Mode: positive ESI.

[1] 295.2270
71.0861 999 C5H11+
93.0703 933 C7H9+
179.1429 842 C12H19O+
81.0704 666 C6H9+
95.0859 600 C7H11+
107.0859 574 C8H11+
99.0808 570 C6H11O+
79.0548 545 C6H7+
121.1013 503
67.0549 502 C5H7+
135.1169 490
151.1119 374 C10H15O+
109.1016 298 C8H13+
69.0704 277 C5H9+
105.0701 264 C8H9+
91.0546 257 C7H7+
83.0860 250 C6H11+
161.1327 234 C12H17+
Annotation: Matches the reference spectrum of FA 18:3;O: C18H30O3, ion [M+H]+. It comes off at 350 s.

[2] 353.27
81.0703 999 C6H9+
95.0858 832 C7H11+
67.0548 661 C5H7+
107.0858 559 C8H11+
109.1014 523 C8H13+
93.0702 506 C7H9+
121.1012 477
135.1167 413
149.1320 316 C11H17+
71.0860 295
79.0546 264 C6H7+
57.0705 259 C4H9+
123.1168 257 C9H15+
69.0704 254 C5H9+
119.0857 241 C9H11+
261.2210 240 C18H29O+ (loss of C3H8O3)
145.1008 230
83.0859 222 C6H11+
Annotation: MG 18:3, C21H36O4, [M+H]+ (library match). It comes off at 352 s.

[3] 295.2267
71.0861 999 C5H11+
99.0807 522 C6H11O+
93.0702 474 C7H9+
81.0704 444 C6H9+
67.0549 379 C5H7+
151.1117 357 C10H15O+
95.0859 355 C7H11+
79.0547 328 C6H7+
107.0858 310 C8H11+
69.0705 238 C5H9+
135.1166 237
121.1013 227
83.0860 226 C6H11+
55.0549 206 C4H7+
161.1322 204 C12H17+
105.0703 202 C8H9+
179.1428 187 C12H19O+
91.0547 184 C7H7+
Annotation: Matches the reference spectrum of FA 18:3;O: C18H30O3, ion [M+H]+. It comes off at 353 s.

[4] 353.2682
95.0859 999 C7H11+
81.0704 999 C6H9+
183.1378 721
67.0548 553 C5H7+
71.0861 510
109.1014 499 C8H13+
57.0706 498 C4H9+
169.1584 450
121.1012 439
107.0858 394 C8H11+
57.0342 335 C3H5O+
93.0704 330 C7H9+
69.0705 305 C5H9+
135.1165 265
83.0861 222 C6H11+
79.0546 220 C6H7+
123.1172 181 C9H15+
261.2209 172 C18H29O+ (loss of C3H8O3)
Annotation: Level 3: C21H36O4 | [M+H]+ | MG 18:3 or isomer. It comes off at 355 s.

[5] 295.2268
81.0704 999 C6H9+
93.0702 849 C7H9+
151.1115 840 C10H15O+
67.0549 821 C5H7+
69.0704 819 C5H9+
79.0547 610 C6H7+
95.0859 608 C7H11+
107.0857 582 C8H11+
95.0496 579 C6H7O+
109.1014 578 C8H13+
81.0340 577 C5H5O+
57.0706 462 C4H9+
133.1011 420
147.1170 381
105.0704 379 C8H9+
121.1013 373
83.0859 373 C6H11+
135.1165 321
Annotation: FA 18:3;O, C18H30O3, [M+H]+ (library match). It comes off at 360 s.

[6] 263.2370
81.0704 999 C6H9+
95.0859 925 C7H11+
109.1014 633 C8H13+
67.0548 594 C5H7+
123.1169 278 C9H15+
121.1014 271
133.1013 270
93.0702 263 C7H9+
263.2364 232 C18H31O+ (precursor)
245.2265 227
107.0858 212 C8H11+
69.0705 205 C5H9+
83.0860 196 C6H11+
147.1168 191
135.1169 185
161.1324 173 C12H17+
57.0706 160 C4H9+
79.0547 143 C6H7+
Annotation: [M+H-H2O]+ of FA 18:2, C18H32O2; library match, given at the level the spectrum supports. It comes off at 361 s.

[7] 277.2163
93.0703 999 C7H9+
137.0597 903
107.0859 637 C8H11+
81.0704 560 C6H9+
79.0548 488 C6H7+
277.2162 443 C18H29O2+ (precursor)
67.0549 406 C5H7+
69.0705 383 C5H9+
121.1013 370
135.1169 343
95.0859 339 C7H11+
109.1014 285 C8H13+
149.1323 248 C11H17+
133.1012 246
105.0701 238 C8H9+
147.1168 231
55.0550 215 C4H7+
95.0495 203 C6H7O+
Annotation: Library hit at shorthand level: FA 18:4 | C18H28O2 | [M+H]+. It comes off at 363 s.

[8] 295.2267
151.1118 999 C10H15O+
81.0704 793 C6H9+
93.0703 746 C7H9+
107.0858 735 C8H11+
95.0495 728 C6H7O+
69.0705 706 C5H9+
67.0549 682 C5H7+
133.1013 542
81.0340 512 C5H5O+
79.0547 461 C6H7+
95.0860 458 C7H11+
277.2159 402 C18H29O2+ (loss of H2O)
137.0596 367
105.0703 330 C8H9+
83.0496 313 C5H7O+
121.1012 309
55.0549 308 C4H7+
109.1016 308 C8H13+
Annotation: [M+H]+ of FA 18:3;O, C18H30O3; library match, given at the level the spectrum supports. It comes off at 364 s.

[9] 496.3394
184.0733 999 C5H15NO4P+
104.1073 787 C5H14NO+
86.0969 233 C5H12N+
60.0815 69 C3H10N+
124.9998 64 C2H6O4P+
81.0703 49 C6H9+
107.0856 44 C8H11+
93.0703 42 C7H9+
185.0770 41
95.0860 39
313.2733 35
109.1015 31
121.1017 31
Annotation: Fragments are those of a lysophosphatidylcholine. Mass fits LPC 16:0, C24H50NO7P, as [M+H]+. It comes off at 364 s.

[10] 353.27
95.0859 999 C7H11+
81.0704 989 C6H9+
121.1013 776
93.0703 768 C7H9+
67.0549 739 C5H7+
107.0859 658 C8H11+
135.1170 566
109.1015 565 C8H13+
83.0860 529 C6H11+
69.0705 459 C5H9+
149.1326 386 C11H17+
79.0548 349 C6H7+
55.0550 287 C4H7+
119.0855 257 C9H11+
97.1016 249 C7H13+
261.2211 235 C18H29O+ (loss of C3H8O3)
131.0856 224 C10H11+
123.1169 217 C9H15+
Annotation: [M+H]+ of MG 18:3, C21H36O4; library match, given at the level the spectrum supports. It comes off at 365 s.

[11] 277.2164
93.0703 999 C7H9+
107.0858 724 C8H11+
137.0597 657
121.1013 575
81.0704 524 C6H9+
79.0547 519 C6H7+
95.0859 473 C7H11+
135.1168 444
69.0704 385 C5H9+
67.0549 370 C5H7+
149.1323 364 C11H17+
109.1014 338 C8H13+
105.0702 304 C8H9+
277.2157 293 C18H29O2+ (precursor)
133.1013 272
147.1168 230
119.0856 214 C9H11+
123.0806 213 C8H11O+
Annotation: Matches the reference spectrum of FA 18:4: C18H28O2, ion [M+H]+. May be an in-source fragment of scan 8. It comes off at 366 s.

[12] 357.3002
121.1013 999
69.0705 835 C5H9+
135.1168 830
95.0859 798 C7H11+
81.0704 756 C6H9+
83.0860 684 C6H11+
107.0858 534 C8H11+
97.1016 486 C7H13+
67.0549 484 C5H7+
109.1013 455 C8H13+
93.0703 450 C7H9+
57.0706 441 C4H9+
149.1324 329 C11H17+
97.0652 313 C6H9O+
55.0549 292 C4H7+
71.0861 255 C5H11+
79.0548 235 C6H7+
122.1047 197
Annotation: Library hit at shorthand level: MG 18:1 | C21H40O4 | [M+H]+. It comes off at 368 s.

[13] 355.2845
81.0704 999 C6H9+
95.0859 972 C7H11+
109.1014 655 C8H13+
67.0549 542
69.0705 510
83.0860 484 C6H11+
121.1013 460
123.1170 363 C9H15+
97.1015 359 C7H13+
245.2265 302 C18H29+
149.1325 293 C11H17+
93.0702 290 C7H9+
107.0859 287 C8H11+
135.1168 272
263.2369 259 C18H31O+ (loss of C3H8O3)
161.1324 259 C12H17+
133.1011 252
147.1167 249
Annotation: Level 3: C21H38O4 | [M+H]+ | MG 18:2 or isomer. It comes off at 369 s.

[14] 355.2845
95.0860 999 C7H11+
81.0704 914 C6H9+
109.1014 735 C8H13+
67.0549 549
121.1014 504
83.0860 432 C6H11+
107.0859 425 C8H11+
123.1169 393 C9H15+
69.0705 380
97.1016 352 C7H13+
147.1171 300
93.0702 300 C7H9+
135.1170 299
161.1321 256 C12H17+
119.0857 254 C9H11+
57.0706 250
149.1325 232 C11H17+
133.1014 220
Annotation: Level 3: C21H38O4 | [M+H]+ | MG 18:2 or isomer. Double-bond position and branching are not determined. It comes off at 372 s.

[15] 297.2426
169.1223 999 C10H17O2+
81.0704 911 C6H9+
95.0859 733 C7H11+
57.0706 640 C4H9+
67.0549 569 C5H7+
109.1015 529 C8H13+
83.0861 261 C6H11+
135.1169 234
69.0704 230 C5H9+
123.1169 203 C9H15+
127.1122 190 C8H15O+
93.0703 188 C7H9+
121.1014 173
107.0859 153 C8H11+
97.1017 152 C7H13+
64.0762 144
155.1431 137 C10H19O+
79.0546 131 C6H7+
Annotation: Best formula C18H32O3 as [M+H]+; not identified further. It comes off at 372 s.

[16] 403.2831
403.2825 999 C25H39O4+ (precursor)
283.2629 371 C18H35O2+
95.0862 115 C7H11+
81.0702 114 C6H9+
93.0705 103 C7H9+
107.0858 100 C8H11+
284.2668 85
121.1016 83
133.1015 75
67.0549 70 C5H7+
147.1170 60
109.1013 56 C8H13+
119.0857 53 C9H11+
69.0704 52 C5H9+
135.1174 52
385.2698 51
145.1010 48
125.0963 46
Annotation: C25H38O4, [M+H]+: terpestacin or an isomer (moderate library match). CC1=CCC2(C)C(=O)C(O)=C(C(C)CO)C2CC=C(C)C(O)CCC(C)=CCC1. It comes off at 376 s.

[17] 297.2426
69.0705 999 C5H9+
183.1380 986
81.0704 830 C6H9+
95.0860 805 C7H11+
153.1275 698 C10H17O+
83.0860 579 C6H11+
67.0548 571 C5H7+
121.1013 559
93.0703 526 C7H9+
107.0858 503 C8H11+
109.1015 477 C8H13+
71.0861 421 C5H11+
135.1168 403
55.0550 350 C4H7+
57.0706 329 C4H9+
55.0186 262 C3H3O+
64.0122 240
97.1015 238 C7H13+
Annotation: Tentative: FA 18:2;O (C18H32O3, [M+H]+). It comes off at 379 s.

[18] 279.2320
81.0704 999 C6H9+
95.0859 902 C7H11+
67.0548 779 C5H7+
69.0705 402 C5H9+
109.1014 382 C8H13+
93.0703 280 C7H9+
107.0858 270 C8H11+
121.1014 253
83.0860 229 C6H11+
135.1168 216
149.0233 192
123.1170 170 C9H15+
153.1272 162
55.0549 159 C4H7+
137.1324 144 C10H17+
79.0547 142 C6H7+
57.0705 124 C4H9+
55.0185 107
Annotation: [M+H-H2O]+ of FA 18:2;O, C18H32O3; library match, given at the level the spectrum supports. It comes off at 381 s.

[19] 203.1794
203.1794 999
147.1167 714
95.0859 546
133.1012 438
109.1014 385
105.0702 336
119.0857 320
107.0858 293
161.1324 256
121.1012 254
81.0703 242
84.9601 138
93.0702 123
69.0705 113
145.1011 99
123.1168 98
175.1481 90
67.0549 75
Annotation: No confident match or formula. It comes off at 382 s.

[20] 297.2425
95.0860 999 C7H11+
81.0704 776 C6H9+
97.1016 708 C7H13+
69.0704 698 C5H9+
67.0549 655 C5H7+
83.0860 643 C6H11+
57.0706 626 C4H9+
109.1014 616 C8H13+
125.0961 614 C8H13O+
107.0858 455 C8H11+
93.0703 391 C7H9+
71.0861 376 C5H11+
55.0549 360 C4H7+
121.1011 353
135.1168 284
79.0548 216 C6H7+
65.8958 211
183.1380 210
Annotation: [M+H]+ of FA 18:2;O, C18H32O3; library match, given at the level the spectrum supports. It comes off at 382 s.

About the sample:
Organism: Euphorbiaceae
Instrument: Q-Exactive Plus
Preparation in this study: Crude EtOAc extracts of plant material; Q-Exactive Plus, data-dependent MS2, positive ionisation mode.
Method: Q-Exactive Plus, ddMS2, positive mode
Setting: New Caledonia
Extract: ethyl acetate
Material: plant crude extract
Dataset: New Caledonian Euphorbiaceae part1
Keywords: euphorbiaceae, new-caledonia
Accession: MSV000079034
